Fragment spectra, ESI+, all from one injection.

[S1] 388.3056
m/z 56.050 = 5 "C3H6N+", 58.066 = 14 "C3H8N+", 67.054 = 5 "C5H7+", 74.060 = 6 "C3H8NO+", 81.070 = 7 "C6H9+", 86.060 = 60 "C4H8NO+", 88.076 = 18 "C4H10NO+", 90.055 = 12 "C3H8NO2+", 93.070 = 4 "C7H9+", 95.085 = 8 "C7H11+", 102.055 = 13 "C4H8NO2+", 104.071 = 8 "C4H10NO2+", 132.065 = 100 "C5H10NO3+", 324.289 = 10 "C20H38NO2+", 342.301 = 9 "C20H40NO3+", 370.291 = 14, 388.305 = 58 "C21H42NO5+ (precursor)".
Interpretation: C21H42NO5+; most likely C21H41NO5 as [M+H]+. No structure assigned. tR 5.6 min.

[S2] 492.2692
m/z 57.034 = 5 "C3H5O+", 104.107 = 10 "C5H14NO+", 117.055 = 16 "C5H9O3+", 120.966 = 10, 145.998 = 5 "C2H6NNaO3P+", 176.992 = 4 "C3H7NaO5P+", 184.074 = 8, 195.002 = 9 "C3H9NaO6P+", 219.002 = 5 "C5H9NaO6P+", 268.121 = 4, 351.252 = 7, 369.261 = 14 "C19H38NaO5+", 413.207 = 9, 431.216 = 24 "C19H37NaO7P+", 449.227 = 100 "C19H39NaO8P+", 492.266 = 17 "C21H44NNaO8P+ (precursor)".
Interpretation: Composition C21H44NNaO8P+; not identified further. tR 5.6 min.

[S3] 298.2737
m/z 55.055 = 7 "C4H7+", 67.055 = 25 "C5H7+", 69.070 = 18 "C5H9+", 79.054 = 10 "C6H7+", 81.070 = 26 "C6H9+", 83.086 = 12 "C6H11+", 91.054 = 8 "C7H7+", 93.070 = 15 "C7H9+", 95.085 = 24 "C7H11+", 96.089 = 7, 97.101 = 11 "C7H13+", 107.085 = 9 "C8H11+", 109.101 = 12 "C8H13+", 110.105 = 7, 119.086 = 7 "C9H11+", 121.101 = 10, 123.117 = 7 "C9H15+", 250.253 = 10 "C17H32N+", 262.225 = 10, 262.254 = 7 "C18H32N+", 280.234 = 17, 280.263 = 100 "C18H34NO+".
Interpretation: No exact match. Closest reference: SPB 17:1;O2 ([M+H]+ 286.2741), shifted by +12.0000 (+C). That gives C18H35NO2 ([M+H]+). The link is tentative. tR 5.6 min.

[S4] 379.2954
m/z 67.055 = 29 "C5H7+", 69.070 = 11 "C5H9+", 76.039 = 11, 79.054 = 19 "C6H7+", 81.070 = 38 "C6H9+", 88.039 = 24 "C3H6NO2+", 91.054 = 12 "C7H7+", 93.070 = 36 "C7H9+", 95.085 = 36 "C7H11+", 102.055 = 23 "C4H8NO2+", 107.085 = 26 "C8H11+", 109.101 = 14 "C8H13+", 119.081 = 100 "C4H11N2O2+", 121.101 = 22, 135.117 = 18 "C10H15+", 142.050 = 15, 145.101 = 11, 163.148 = 13 "C12H19+", 243.210 = 14 "C18H27+", 348.253 = 88 "C21H34NO3+", 362.269 = 56 "C22H36NO3+", 379.295 = 96 "C22H39N2O3+ (precursor)".
Interpretation: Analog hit: FA 18:3 amide of asparagine | [M+H]+ | delta -13.9793 | +H2 -O. Likely C22H38N2O3, observed as [M+H]+. The formula is firmer than the structure. tR 5.7 min.

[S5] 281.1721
m/z 55.055 = 20 "C4H7+", 67.055 = 35 "C5H7+", 69.070 = 41 "C5H9+", 79.054 = 18 "C6H7+", 81.070 = 49 "C6H9+", 82.073 = 13, 83.086 = 32 "C6H11+", 93.070 = 21 "C7H9+", 95.085 = 53 "C7H11+", 97.101 = 27 "C7H13+", 107.085 = 17 "C8H11+", 109.101 = 28 "C8H13+", 119.085 = 14 "C9H11+", 121.101 = 30, 133.065 = 13 "C9H9O+", 133.101 = 13 "C10H13+", 135.117 = 25 "C10H15+", 217.195 = 32, 235.205 = 21, 251.256 = 22, 263.256 = 13, 281.172 = 100 "C14H26NaO4+ (precursor)".
Interpretation: Composition C14H26NaO4+; not identified further. This ion alone may not settle the call. tR 5.7 min.

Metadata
Source given for the study: environmental samples
Instrument: Q Exactive
Method: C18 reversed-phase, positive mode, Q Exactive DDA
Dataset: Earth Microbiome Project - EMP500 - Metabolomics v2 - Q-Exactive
